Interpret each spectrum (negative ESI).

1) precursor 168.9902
>60%: 96.9693 [H2O4P- (C3H4O2 lost)]
25-60%: 78.9588 [O3P- (C3H6O3 lost)]
Call: Likely formula C3H7O6P ([M-H]-, ion C3H6O6P-). (p = 0.99). It comes off at 7.8 min. CE 30.
Structure candidates for C3H7O6P [M-H]-, most likely first: Dihydroxyacetone phosphate, O=C(CO)COP(=O)(O)O 0.38; Glyceraldehyde 3-phosphate, O=CC(O)COP(=O)(O)O 0.18; [(E)-2,3-dihydroxyprop-1-enyl] dihydrogen phosphate, O=P(O)(O)OC=C(O)CO 0.08; something else 0.36

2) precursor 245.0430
>60%: 152.9950 [C3H6O5P- (C3H8O3 lost)] 245.0428 [C6H14O8P- (precursor)]
25-60%: 78.9590 [O3P- (C6H14O5 lost)] 171.0056 [C3H8O6P- (C3H6O2 lost)]
<5%: 96.9695
Call: Composition C6H14O8P-; not identified further. (p = 1.00). It comes off at 7.8 min. CE 30.

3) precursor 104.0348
>60%: 74.0247 [C2H4NO2- (CH2O lost)]
25-60%: 72.0091 [C2H2NO2- (CH4O lost)]
5-25%: 104.0351 [C3H6NO3- (precursor)]
<5%: 57.0665
Call: Likely formula C3H7NO3 ([M-H]-, ion C3H6NO3-). (p = 0.90). It comes off at 7.8 min. CE 30.
Structure candidates for C3H7NO3 [M-H]-, most likely first: SERINE, NC(CO)C(=O)O 0.16; 2,3-dihydroxypropanamide, NC(=O)C(O)CO 0.05; something else 0.79

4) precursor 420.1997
>60%: 199.1087 [C9H15N2O3-] 420.1993 [C17H30N3O9- (precursor)]
25-60%: 100.0408 [C4H6NO2-]
5-25%: 50.9246 52.0091 59.0136 [C2H3O2-] 89.0247 [C3H5O3-] 155.1182 [C8H15N2O-] 399.8683 410.0952
Call: Likely formula C17H31N3O9 ([M-H]-, ion C17H30N3O9-). (p = 0.93). It comes off at 7.9 min. CE 30.
Structure candidates for C17H31N3O9 [M-H]-, most likely first: CC(=O)NC1C(OC(C)C(NC(=O)C(N)C(C)C)C(=O)O)OC(CO)C(O)C1O (in silico) 0.07; CC(=O)NC1C(OC(C)C(N)C(=O)NC(C(=O)O)C(C)C)OC(CO)C(O)C1O (in silico) 0.05; something else 0.88

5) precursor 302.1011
>60%: 242.0798 [C7H17NO6P- (C2H4O2 lost)]
5-25%: 78.9590 [O3P-] 110.0239 [C5H4NO2- (C4H17O6P lost)] 152.9950 [C3H6O5P- (C6H15NO3 lost)] 168.0424 [C4H11NO4P- (C5H10O4 lost)]
<5%: 171.0058
Call: Composition C9H21NO8P-; not identified further. Class: Organic phosphoric acids and derivatives. (p = 1.00). It comes off at 8.0 min. CE 30.
Structure candidates, most likely first: Glycero-3-phosphocholine, C[N+](C)(C)CCOP(=O)([O-])OCC(O)CO as [M+HCOO]- 0.28; CN(C)CCOP(=O)(O)OCC(O)CO as [M+CH3COO]- 0.09; beta-glycerylphosphocholine, C[N+](C)(C)CCOP(=O)([O-])OC(CO)CO as [M+HCOO]- 0.05; something else 0.58

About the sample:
MS platform: Thermo Q Exactive HF hybrid Orbitrap
Run type: pooled QC
Sample: chromatography: HILIC; XBridge BEH Amide (100 x 2.1mm,2.5um); material: HEK cells
Project: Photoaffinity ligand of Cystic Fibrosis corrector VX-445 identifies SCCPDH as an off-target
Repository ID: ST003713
